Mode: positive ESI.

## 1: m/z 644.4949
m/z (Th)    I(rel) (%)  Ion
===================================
644.4957    100         precursor
459.2811    24          C20H43O11+ (C12H27N lost)
577.3746    13
605.4258    13
133.0855    6           C6H13O3+
177.1116    4           C8H17O4+
627.4689    3           C32H67O11+ (NH3 lost)
605.3258    2
512.4177    2
89.0598     2           C4H9O2+
518.3234    1
221.1378    1           C10H21O5+
415.2542    1           C18H39O10+
535.2758    1
642.4418    1
265.1651    1
371.2279    1
327.2029    1
535.3523    1
518.3726    1
309.1910    1
ID: C32H70NO11+; most likely C32H66O11 as [M+NH4]+. No structure assigned. Class: Organooxygen compounds. (p = 0.97). RT 1.6 min.
Possible structures for C32H66O11 [M+NH4]+ (probability): CCCCCCCCCCCCOCCOCCOCCOCCOCCOCCOCCOCCOCCOCCO, p=0.24; CCCCCCCCCCC(C)OCCOCCOCCOCCOCCOCCOCCOCCOCCOCCO (in silico), p=0.04; CC(C)CC(C)CC(CC(C)C)OCCOCCOCCOCCOCCOCCOCCOCCOCCOCCO, p=0.03; something else, p=0.69

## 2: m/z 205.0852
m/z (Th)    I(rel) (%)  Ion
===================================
149.0227    100         C8H5O3+ (C4H8 lost)
133.0642    54          C9H9O+ (C3H4O2 lost)
189.1286    32
121.0268    17
57.0732     10
159.1142    8
129.0725    4
119.0817    4
189.1608    2
163.0267    2
ID: Composition C12H13O3+; not identified further. May be an in-source fragment. (p = 0.94). RT 1.5 min.

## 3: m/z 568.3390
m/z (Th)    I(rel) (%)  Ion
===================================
568.3400    100         precursor
184.0739    51          C5H15NO4P+
413.2685    27
544.3484    24
554.2870    16
542.4281    14
481.1988    7
550.3375    5
542.3403    3
415.2103    3
471.2759    3
371.2335    3           C20H36O4P+ (C10H15NO3 lost)
488.3574    2
472.3439    2           C29H46NO4+ (CH5O3P lost)
554.4376    2
554.4128    2
124.9996    2
104.1077    2
542.3732    2
486.3536    2
424.3456    2
488.2997    1
449.3478    1
525.4104    1
544.4318    1
488.2192    1
455.2399    1
542.2132    1
525.1686    1
ID: Level 3: LPC 22:6 | C30H50NO7P | [M+H]+. RT 1.3 min.

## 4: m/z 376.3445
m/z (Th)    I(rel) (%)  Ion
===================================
341.3042    100         C21H41O3+ (H2O + NH3 lost)
359.3152    61          C21H43O4+ (NH3 lost)
267.2663    26
285.2810    5           C18H37O2+ (C3H9NO2 lost)
359.3673    5
57.0720     4
359.2084    4
71.0862     4
324.3266    3
85.1027     3
123.1163    2
95.0862     2
339.3253    2
249.2576    2
81.0698     2
ID: C21H46NO4+; most likely C21H42O4 as [M+NH4]+. No structure assigned. Class: Glycerolipids. (p = 1.00). RT 3.7 min.

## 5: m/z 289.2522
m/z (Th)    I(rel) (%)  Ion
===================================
191.1796    100         C14H23+ (C6H10O lost)
289.2530    27          precursor
135.1168    15          C10H15+ (C10H18O lost)
149.1324    7           C11H17+ (C9H16O lost)
121.1021    6           C9H13+ (C11H20O lost)
271.2422    3
137.1329    2
ID: Composition C20H33O+; not identified further. (p = 1.00). RT 2.0 min.

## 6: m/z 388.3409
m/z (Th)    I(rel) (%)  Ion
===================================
284.2959    100         C18H38NO+ (C4H8O3 lost)
371.3139    99          C22H43O4+ (NH3 lost)
129.0545    79          C6H9O3+
147.0643    42          C6H11O4+
259.1921    30          C14H27O4+ (C8H19N lost)
241.1796    23
111.0440    14          C6H7O2+
71.0855     8           C5H11+
101.0601    8           C5H9O2+
57.0716     7
251.0496    5
380.2830    4
195.1166    4
371.2509    4
371.1926    4
380.3405    3
149.0232    3
261.1129    3
149.1283    3
59.0619     3
354.3409    3
380.3179    3
363.3399    2
133.0875    2
111.0640    2
380.2121    2
371.3957    2
363.2462    2
321.2815    2
195.1282    2
302.2972    2
ID: Composition C22H46NO4+; not identified further. Class: Fatty Acyls. (p = 1.00). RT 3.4 min.

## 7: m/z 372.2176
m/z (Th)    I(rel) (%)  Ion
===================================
159.1159    100         C12H15+
361.1782    29
133.0644    27          C9H9O+
189.1270    23          C13H17O+ (C9H13NO3 lost)
205.1223    21          C13H17O2+ (C9H13NO2 lost)
372.2159    9           precursor
349.2730    8
355.1876    8
144.0931    7
303.1866    6
323.2581    5
131.0861    5           C10H11+
119.0868    4           C9H11+
355.1137    3
164.0807    3
285.1749    3
309.1826    3
349.1698    3
361.2729    3
157.1004    3
349.2312    3
ID: C22H30NO4+; most likely C22H26O4 as [M+NH4]+. No structure assigned. (p = 0.96). RT 1.5 min.

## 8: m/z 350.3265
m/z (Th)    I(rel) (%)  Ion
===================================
151.0965    100         C6H15O4+ (C13H29N lost)
333.3012    24          C19H41O4+ (NH3 lost)
301.1414    18
350.3278    16          precursor
89.0605     16
301.2116    13
133.0852    6
313.2094    2
ID: C19H44NO4+; most likely C19H40O4 as [M+NH4]+. No structure assigned. Class: Organooxygen compounds. (p = 0.97). RT 2.2 min.
Possible structures for C19H40O4 [M+NH4]+ (probability): 2-[2-(2-tridecoxyethoxy)ethoxy]ethanol, CCCCCCCCCCCCCOCCOCCOCCO, p=0.50; something else, p=0.50

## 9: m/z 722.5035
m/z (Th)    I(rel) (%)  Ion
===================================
722.5055    100         precursor
678.4817    81          C35H68NO11+ (C2H4O lost)
661.4516    14          C35H65O11+ (C2H7NO lost)
705.4797    11          C37H69O12+ (NH3 lost)
431.1768    8
501.2978    8
291.2319    7           C19H31O2+
371.1989    7           C26H27O2+
133.0859    5           C6H13O3+
513.3052    4
491.3256    4           C25H47O9+
177.1126    4           C8H17O4+
247.2083    3
335.2613    3
ID: Composition C37H72NO12+; not identified further. (p = 0.92). RT 1.3 min.

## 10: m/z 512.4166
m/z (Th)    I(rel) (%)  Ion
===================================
512.4164    100         precursor
327.2017    49          C14H31O8+ (C12H27N lost)
496.3416    22
133.0856    13          C6H13O3+
495.3910    11          C26H55O8+ (NH3 lost)
502.3745    7
177.1119    7           C8H17O4+
89.0605     5           C4H9O2+
485.3474    4
478.3336    2
221.1384    2
283.1768    2
184.0728    2
239.1493    2
359.2065    1
ID: C26H58NO8+; most likely C26H54O8 as [M+NH4]+. No structure assigned. Class: Organooxygen compounds. (p = 0.96). RT 1.6 min.
Possible structures for C26H54O8 [M+NH4]+ (probability): Dodecylheptaglycol, CCCCCCCCCCCCOCCOCCOCCOCCOCCOCCOCCO, p=0.24; CCCCCCCCCCC(C)OCCOCCOCCOCCOCCOCCOCCO (in silico), p=0.04; CCCCCCCC(CCCC)OCCOCCOCCOCCOCCOCCOCCO, p=0.04; something else, p=0.68

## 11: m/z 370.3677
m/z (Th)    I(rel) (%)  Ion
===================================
284.2952    100         C18H38NO+ (C5H10O lost)
311.2970    25          C20H39O2+ (C3H9N lost)
88.1125     16          C5H14N+
370.3648    15          precursor
284.3277    9
354.2469    7
337.2135    7
354.3493    7
284.2573    3
354.2921    3
354.3159    3
251.1850    3
353.3112    3
137.1370    2
149.0578    2
109.1092    2
355.3197    2
ID: Composition C23H48NO2+; not identified further. (p = 0.91). RT 3.0 min.

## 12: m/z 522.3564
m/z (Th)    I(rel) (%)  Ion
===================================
184.0731    100         C5H15NO4P+
522.3574    95          precursor
159.1156    10
149.0222    9           C8H5O3+
361.1739    8
489.3165    8
391.1328    8
489.2365    6
504.3460    5           C26H51NO6P+ (H2O lost)
505.1711    5
355.1941    5
205.1217    4           C13H17O2+
391.2888    4
125.0002    3
372.2163    3
489.3876    3
339.2059    3
189.1232    2
489.2692    2
520.7032    2
303.1772    2
309.1888    2
308.1828    2
391.2252    2
ID: Composition C26H53NO7P+; not identified further. Class: Glycerophospholipids. (p = 1.00). RT 1.5 min.

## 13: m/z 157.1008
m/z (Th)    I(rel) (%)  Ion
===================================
142.0768    100         C11H10+•
141.0696    80          C11H9+ (CH4 lost)
157.0999    54          precursor
115.0536    35          C9H7+ (C3H6 lost)
128.0595    8
129.0692    6           C10H9+ (C2H4 lost)
155.0808    3
ID: Composition C12H13+; not identified further. (p = 1.00). RT 1.5 min.

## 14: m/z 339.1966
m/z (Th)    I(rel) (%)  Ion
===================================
189.1270    100         C13H17O+ (C9H10O2 lost)
133.0647    62          C9H9O+
149.0228    21          C8H5O3+ (C14H22 lost)
339.1984    7           precursor
157.1007    6           C12H13+ (C10H14O3 lost)
313.2151    5
205.0845    5
142.0770    3
313.1370    3
271.2055    3
141.0696    3
289.1512    3
253.1965    2
289.2202    2
ID: Best ion formula, uncertain: C22H27O3+. (p = 0.82). RT 1.5 min.

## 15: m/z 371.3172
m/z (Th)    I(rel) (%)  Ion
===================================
129.0553    100         C6H9O3+
147.0655    53          C6H11O4+
371.3182    25          precursor
111.0445    24          C6H7O2+
259.1910    21          C14H27O4+ from *OC(=O)CCCCC(=O)OCC(CC)CCCC
59.0632     20
101.0610    17          C5H9O2+
57.0716     12
71.0852     11          C5H11+
241.1808    10          C14H25O3+ from *C(=O)CCCCC(=O)OCC(CC)CCCC
354.3403    10
55.0569     7
83.0475     2
ID: [M+H]+ of Di(2-ethylhexyl) adipate (C22H42O4); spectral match. CCCCC(CC)COC(=O)CCCCC(=O)OCC(CC)CCCC. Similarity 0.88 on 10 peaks. RT 4.2 min.

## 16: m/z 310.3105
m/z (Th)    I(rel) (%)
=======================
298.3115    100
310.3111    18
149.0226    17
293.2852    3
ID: Best ion formula, uncertain: C20H40NO+. (p = 0.85). RT 3.6 min.

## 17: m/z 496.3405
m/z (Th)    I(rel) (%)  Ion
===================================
184.0730    100         C5H15NO4P+
496.3409    97          precursor
454.1690    48
454.3742    39
358.3673    33          C22H48NO2+ (C2H3O5P lost)
283.1760    26
309.2072    19
437.3496    16
301.1434    12          C11H26O7P+ (C13H25N lost)
454.2985    9
369.1955    7
478.3311    6           C24H49NO6P+ (H2O lost)
281.2112    6
358.2595    5
341.0920    4
253.1443    4           C14H21O4+
177.1096    4
133.0865    4
369.1241    4
125.0004    4
327.2388    4
327.0788    4
369.2141    3
249.1815    3
455.1468    3
313.2633    3
358.2950    3
195.1238    2
301.1287    2
239.1418    2
ID: Composition C24H51NO7P+; not identified further. Class: Glycerophospholipids. (p = 0.93). RT 1.4 min.

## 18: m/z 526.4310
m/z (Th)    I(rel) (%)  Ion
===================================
526.4327    100         precursor
327.2025    54          C14H31O8+ (C13H29N lost)
133.0860    14
509.4063    11          C27H57O8+ (NH3 lost)
513.3671    8
177.1119    7
457.1542    6
89.0606     5
283.1756    2           C12H27O7+
513.2154    2
221.1382    2
239.1494    2
ID: C27H60NO8+; most likely C27H56O8 as [M+NH4]+. No structure assigned. (p = 0.91). RT 1.9 min.

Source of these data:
Organism: Mus musculus
Time: 1 year old
Material: retinal tissue
Genotype: wild type
Project: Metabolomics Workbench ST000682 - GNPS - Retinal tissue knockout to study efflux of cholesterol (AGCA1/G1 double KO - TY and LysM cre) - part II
Tags: Metabolomics Workbench, ST000682, MS analysis
